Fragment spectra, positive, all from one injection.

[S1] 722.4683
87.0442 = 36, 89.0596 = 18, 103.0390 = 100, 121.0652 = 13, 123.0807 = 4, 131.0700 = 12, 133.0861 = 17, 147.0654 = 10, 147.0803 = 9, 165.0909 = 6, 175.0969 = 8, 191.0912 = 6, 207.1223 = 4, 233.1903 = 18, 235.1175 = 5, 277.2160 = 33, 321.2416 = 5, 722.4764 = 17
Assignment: Ion C36H68NO13+, likely [M+NH4]+ of C36H64O13; structure open. Retention time: 621 s.
Structure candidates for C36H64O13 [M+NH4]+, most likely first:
- CC(C)(C)CC(C)(C)c1ccc(OCCOCCOCCOCCOCCOCCOCCOCCOCCOCCOCC(=O)O)cc1: 0.49
- CCCCCCCCc1ccc(OCCOCCOCCOCCOCCOCCOCCOCCOCCOCCOCC(=O)O)cc1: 0.27
- not listed: 0.24
Peak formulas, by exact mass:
- 87.0442 C4H7O2+
- 89.0596 C4H9O2+
- 103.0390 C4H7O3+
- 121.0652 C8H9O+
- 123.0807 C8H11O+
- 131.0700 C6H11O3+
- 133.0861 C6H13O3+
- 147.0654 C6H11O4+
- 147.0803 C10H11O+
- 165.0909 C10H13O2+
- 175.0969 C8H15O4+
- 191.0912 C8H15O5+
- 207.1223 C9H19O5+
- 233.1903 C16H25O+
- 235.1175 C10H19O6+
- 277.2160 C18H29O2+
- 321.2416 C20H33O3+
- 722.4764 C36H68NO13+ (precursor)

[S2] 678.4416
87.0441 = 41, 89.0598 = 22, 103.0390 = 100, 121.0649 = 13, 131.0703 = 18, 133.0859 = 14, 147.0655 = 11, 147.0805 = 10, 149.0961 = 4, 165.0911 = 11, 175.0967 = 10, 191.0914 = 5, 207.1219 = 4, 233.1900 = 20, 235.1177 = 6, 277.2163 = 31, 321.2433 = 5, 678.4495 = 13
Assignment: Ion C34H64NO12+, likely [M+NH4]+ of C34H60O12; structure open. Retention time: 622 s.
Structure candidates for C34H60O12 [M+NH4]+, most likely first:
- CC(C)(C)CC(C)(C)c1ccc(OCCOCCOCCOCCOCCOCCOCCOCCOCCOCC(=O)O)cc1 (in silico): 0.13
- CCCCCCCCc1ccc(OCCOCCOCCOCCOCCOCCOCCOCCOCCOCC(=O)O)cc1: 0.09
- not listed: 0.78
Peak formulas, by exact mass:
- 87.0441 C4H7O2+
- 89.0598 C4H9O2+
- 103.0390 C4H7O3+
- 121.0649 C8H9O+
- 131.0703 C6H11O3+
- 133.0859 C6H13O3+
- 147.0655 C6H11O4+
- 147.0805 C10H11O+
- 149.0961 C10H13O+
- 165.0911 C10H13O2+
- 175.0967 C8H15O4+
- 191.0914 C8H15O5+
- 207.1219 C9H19O5+
- 233.1900 C16H25O+
- 235.1177 C10H19O6+
- 277.2163 C18H29O2+
- 321.2433 C20H33O3+
- 678.4495 C34H64NO12+ (precursor)

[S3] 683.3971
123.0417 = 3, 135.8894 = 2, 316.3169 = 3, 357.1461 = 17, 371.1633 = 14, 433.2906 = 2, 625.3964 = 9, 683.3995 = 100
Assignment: Ion C34H60NaO12+, likely [M+Na]+ of C34H60O12; structure open. Another ion of the same compound would help confirm this. Retention time: 623 s.
Peak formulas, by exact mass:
- 123.0417 C5H8NaO2+
- 625.3964 C34H57O10+
- 683.3995 C34H60NaO12+ (precursor)

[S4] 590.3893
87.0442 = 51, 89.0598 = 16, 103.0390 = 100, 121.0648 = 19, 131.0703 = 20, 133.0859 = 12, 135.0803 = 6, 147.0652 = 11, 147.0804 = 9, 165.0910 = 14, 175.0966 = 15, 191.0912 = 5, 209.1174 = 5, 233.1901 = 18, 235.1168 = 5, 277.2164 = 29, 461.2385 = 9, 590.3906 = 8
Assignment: Ion C30H56NO10+, likely [M+NH4]+ of C30H52O10; structure open. Likely class: Benzene and substituted derivatives. Retention time: 623 s.
Structure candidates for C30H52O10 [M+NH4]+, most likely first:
- CC(C)(C)CC(C)(C)c1ccc(OCCOCCOCCOCCOCCOCCOCCOCC(=O)O)cc1 (in silico): 0.18
- CCCCCCCCc1ccc(OCCOCCOCCOCCOCCOCCOCCOCC(=O)O)cc1: 0.07
- not listed: 0.75
Peak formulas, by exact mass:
- 87.0442 C4H7O2+
- 89.0598 C4H9O2+
- 103.0390 C4H7O3+
- 121.0648 C8H9O+
- 131.0703 C6H11O3+
- 133.0859 C6H13O3+
- 135.0803 C9H11O+
- 147.0652 C6H11O4+
- 147.0804 C10H11O+
- 165.0910 C10H13O2+
- 175.0966 C8H15O4+
- 191.0912 C8H15O5+
- 209.1174 C12H17O3+
- 233.1901 C16H25O+
- 235.1168 C10H19O6+
- 277.2164 C18H29O2+
- 461.2385 C22H37O10+
- 590.3906 C30H56NO10+ (precursor)

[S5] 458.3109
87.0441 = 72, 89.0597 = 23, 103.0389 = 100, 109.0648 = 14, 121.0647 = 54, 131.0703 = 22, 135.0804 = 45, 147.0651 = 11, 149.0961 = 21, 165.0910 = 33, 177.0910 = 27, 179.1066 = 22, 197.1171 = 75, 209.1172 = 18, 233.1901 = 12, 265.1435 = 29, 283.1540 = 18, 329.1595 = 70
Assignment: Ion C24H44NO7+, likely [M+NH4]+ of C24H40O7; structure open. Retention time: 624 s.
Structure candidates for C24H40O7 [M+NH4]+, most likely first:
- CC(C)(C)CC(C)(C)c1ccc(OCCOCCOCCOCCOCC(=O)O)cc1 (in silico): 0.12
- CCCCCC(C)(C)c1ccc(OCCOCCOCCOCCOCC(=O)O)cc1: 0.10
- not listed: 0.78
Peak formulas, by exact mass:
- 87.0441 C4H7O2+
- 103.0389 C4H7O3+
- 109.0648 C7H9O+
- 121.0647 C8H9O+
- 131.0703 C6H11O3+
- 135.0804 C9H11O+
- 147.0651 C6H11O4+
- 149.0961 C10H13O+
- 165.0910 C10H13O2+
- 177.0910 C11H13O2+
- 179.1066 C11H15O2+
- 197.1171 C11H17O3+
- 209.1172 C12H17O3+
- 233.1901 C16H25O+
- 283.1540 C15H23O5+
- 329.1595 C16H25O7+

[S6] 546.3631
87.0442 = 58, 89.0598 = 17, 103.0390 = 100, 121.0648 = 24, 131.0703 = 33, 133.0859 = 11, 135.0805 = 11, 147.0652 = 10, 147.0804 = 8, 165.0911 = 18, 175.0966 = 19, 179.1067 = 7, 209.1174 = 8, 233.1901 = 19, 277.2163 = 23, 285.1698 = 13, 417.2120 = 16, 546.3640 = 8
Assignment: Ion C28H52NO9+, likely [M+NH4]+ of C28H48O9; structure open. Likely class: Benzene and substituted derivatives. Retention time: 624 s.
Structure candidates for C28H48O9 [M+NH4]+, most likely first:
- CC(C)(C)CC(C)(C)c1ccc(OCCOCCOCCOCCOCCOCCOCC(=O)O)cc1 (in silico): 0.22
- CCCCCCCCc1ccc(OCCOCCOCCOCCOCCOCCOCC(=O)O)cc1: 0.06
- not listed: 0.72
Peak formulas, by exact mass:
- 87.0442 C4H7O2+
- 89.0598 C4H9O2+
- 103.0390 C4H7O3+
- 121.0648 C8H9O+
- 131.0703 C6H11O3+
- 133.0859 C6H13O3+
- 135.0805 C9H11O+
- 147.0652 C6H11O4+
- 147.0804 C10H11O+
- 165.0911 C10H13O2+
- 175.0966 C8H15O4+
- 179.1067 C11H15O2+
- 209.1174 C12H17O3+
- 233.1901 C16H25O+
- 277.2163 C18H29O2+
- 285.1698 C15H25O5+
- 417.2120 C20H33O9+
- 546.3640 C28H52NO9+ (precursor)

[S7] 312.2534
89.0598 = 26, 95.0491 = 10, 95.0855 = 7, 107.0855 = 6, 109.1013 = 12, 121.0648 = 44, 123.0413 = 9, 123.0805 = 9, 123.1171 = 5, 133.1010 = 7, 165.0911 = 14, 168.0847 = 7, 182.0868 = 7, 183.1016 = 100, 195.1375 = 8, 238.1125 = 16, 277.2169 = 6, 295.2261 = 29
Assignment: Ion formula C18H34NO3+; adduct and structure open. Retention time: 628 s.
Peak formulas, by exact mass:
- 95.0491 C6H7O+
- 95.0855 C7H11+
- 107.0855 C8H11+
- 109.1013 C8H13+
- 121.0648 C8H9O+
- 123.0805 C8H11O+
- 123.1171 C9H15+
- 133.1010 C10H13+
- 165.0911 C10H13O2+
- 183.1016 C10H15O3+
- 195.1375 C12H19O2+
- 277.2169 C18H29O2+
- 295.2261 C18H31O3+

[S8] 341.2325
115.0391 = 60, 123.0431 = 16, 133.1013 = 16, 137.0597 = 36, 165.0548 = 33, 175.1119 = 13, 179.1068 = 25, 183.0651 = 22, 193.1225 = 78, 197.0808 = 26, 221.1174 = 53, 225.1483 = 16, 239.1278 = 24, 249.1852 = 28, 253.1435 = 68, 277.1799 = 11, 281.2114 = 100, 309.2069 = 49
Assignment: Ion C19H33O5+, likely [M+H]+ of C19H32O5; structure open. Retention time: 636 s.
Peak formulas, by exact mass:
- 115.0391 C5H7O3+
- 133.1013 C10H13+
- 137.0597 C8H9O2+
- 165.0548 C9H9O3+
- 175.1119 C12H15O+
- 179.1068 C11H15O2+
- 183.0651 C9H11O4+
- 193.1225 C12H17O2+
- 197.0808 C10H13O4+
- 225.1483 C13H21O3+
- 239.1278 C13H19O4+
- 249.1852 C16H25O2+
- 253.1435 C14H21O4+
- 277.1799 C17H25O3+
- 281.2114 C17H29O3+
- 309.2069 C18H29O4+

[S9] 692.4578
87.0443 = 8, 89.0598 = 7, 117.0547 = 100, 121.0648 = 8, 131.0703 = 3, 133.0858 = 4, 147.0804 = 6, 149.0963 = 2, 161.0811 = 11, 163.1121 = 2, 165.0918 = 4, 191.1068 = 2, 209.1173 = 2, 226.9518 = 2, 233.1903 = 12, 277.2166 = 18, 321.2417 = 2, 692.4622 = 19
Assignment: Ion C35H66NO12+, likely [M+NH4]+ of C35H62O12; structure open. Likely class: Benzene and substituted derivatives. Retention time: 640 s.
Structure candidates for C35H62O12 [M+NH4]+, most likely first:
- COC(=O)COCCOCCOCCOCCOCCOCCOCCOCCOCCOc1ccc(C(C)(C)CC(C)(C)C)cc1 (in silico): 0.20
- CCCCCCCCc1ccc(OCCOCCOCCOCCOCCOCCOCCOCCOCCOCC(=O)OC)cc1: 0.06
- not listed: 0.74
Peak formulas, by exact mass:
- 87.0443 C4H7O2+
- 89.0598 C4H9O2+
- 117.0547 C5H9O3+
- 121.0648 C8H9O+
- 133.0858 C6H13O3+
- 147.0804 C10H11O+
- 161.0811 C7H13O4+
- 165.0918 C10H13O2+
- 233.1903 C16H25O+
- 277.2166 C18H29O2+
- 692.4622 C35H66NO12+ (precursor)

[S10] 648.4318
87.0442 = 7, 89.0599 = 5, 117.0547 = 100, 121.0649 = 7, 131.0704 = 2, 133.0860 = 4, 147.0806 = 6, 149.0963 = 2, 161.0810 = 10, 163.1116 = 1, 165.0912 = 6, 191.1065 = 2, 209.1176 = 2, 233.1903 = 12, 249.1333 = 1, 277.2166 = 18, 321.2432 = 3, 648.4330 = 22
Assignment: Ion C33H62NO11+, likely [M+NH4]+ of C33H58O11; structure open. Likely class: Benzene and substituted derivatives. Retention time: 641 s.
Structure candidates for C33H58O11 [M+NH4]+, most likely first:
- COC(=O)COCCOCCOCCOCCOCCOCCOCCOCCOc1ccc(C(C)(C)CC(C)(C)C)cc1 (in silico): 0.19
- CCCCCCCCc1ccc(OCCOCCOCCOCCOCCOCCOCCOCCOCC(=O)OC)cc1: 0.04
- not listed: 0.77
Peak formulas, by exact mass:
- 87.0442 C4H7O2+
- 89.0599 C4H9O2+
- 117.0547 C5H9O3+
- 121.0649 C8H9O+
- 133.0860 C6H13O3+
- 147.0806 C10H11O+
- 161.0810 C7H13O4+
- 165.0912 C10H13O2+
- 233.1903 C16H25O+
- 277.2166 C18H29O2+
- 648.4330 C33H62NO11+ (precursor)

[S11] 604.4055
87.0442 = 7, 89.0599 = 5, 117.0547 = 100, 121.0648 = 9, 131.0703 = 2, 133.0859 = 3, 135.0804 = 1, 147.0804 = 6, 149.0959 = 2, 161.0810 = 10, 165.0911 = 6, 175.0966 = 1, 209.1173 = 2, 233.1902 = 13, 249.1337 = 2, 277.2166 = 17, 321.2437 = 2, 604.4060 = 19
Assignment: Ion C31H58NO10+, likely [M+NH4]+ of C31H54O10; structure open. Retention time: 642 s.
Structure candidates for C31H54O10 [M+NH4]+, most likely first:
- COC(=O)COCCOCCOCCOCCOCCOCCOCCOc1ccc(C(C)(C)CC(C)(C)C)cc1 (in silico): 0.17
- CCCCCCCCc1ccc(OCCOCCOCCOCCOCCOCCOCCOCC(=O)OC)cc1: 0.10
- not listed: 0.73
Peak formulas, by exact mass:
- 87.0442 C4H7O2+
- 89.0599 C4H9O2+
- 117.0547 C5H9O3+
- 121.0648 C8H9O+
- 147.0804 C10H11O+
- 161.0810 C7H13O4+
- 165.0911 C10H13O2+
- 233.1902 C16H25O+
- 277.2166 C18H29O2+
- 604.4060 C31H58NO10+ (precursor)

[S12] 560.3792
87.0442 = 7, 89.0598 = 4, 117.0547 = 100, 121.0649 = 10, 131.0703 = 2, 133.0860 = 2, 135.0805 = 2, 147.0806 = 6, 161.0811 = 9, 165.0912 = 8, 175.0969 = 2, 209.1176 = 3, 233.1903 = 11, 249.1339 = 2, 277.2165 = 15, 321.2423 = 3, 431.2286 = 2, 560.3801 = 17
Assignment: Ion C29H54NO9+, likely [M+NH4]+ of C29H50O9; structure open. Retention time: 643 s.
Structure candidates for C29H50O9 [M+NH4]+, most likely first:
- COC(=O)COCCOCCOCCOCCOCCOCCOc1ccc(C(C)(C)CC(C)(C)C)cc1 (in silico): 0.22
- CCCCCCCCc1ccc(OCCOCCOCCOCCOCCOCCOCC(=O)OC)cc1: 0.04
- not listed: 0.74
Peak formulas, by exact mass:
- 87.0442 C4H7O2+
- 117.0547 C5H9O3+
- 121.0649 C8H9O+
- 147.0806 C10H11O+
- 161.0811 C7H13O4+
- 165.0912 C10H13O2+
- 233.1903 C16H25O+
- 277.2165 C18H29O2+
- 560.3801 C29H54NO9+ (precursor)

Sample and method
Source given for the study: environmental samples
Instrument: Q Exactive
Preparation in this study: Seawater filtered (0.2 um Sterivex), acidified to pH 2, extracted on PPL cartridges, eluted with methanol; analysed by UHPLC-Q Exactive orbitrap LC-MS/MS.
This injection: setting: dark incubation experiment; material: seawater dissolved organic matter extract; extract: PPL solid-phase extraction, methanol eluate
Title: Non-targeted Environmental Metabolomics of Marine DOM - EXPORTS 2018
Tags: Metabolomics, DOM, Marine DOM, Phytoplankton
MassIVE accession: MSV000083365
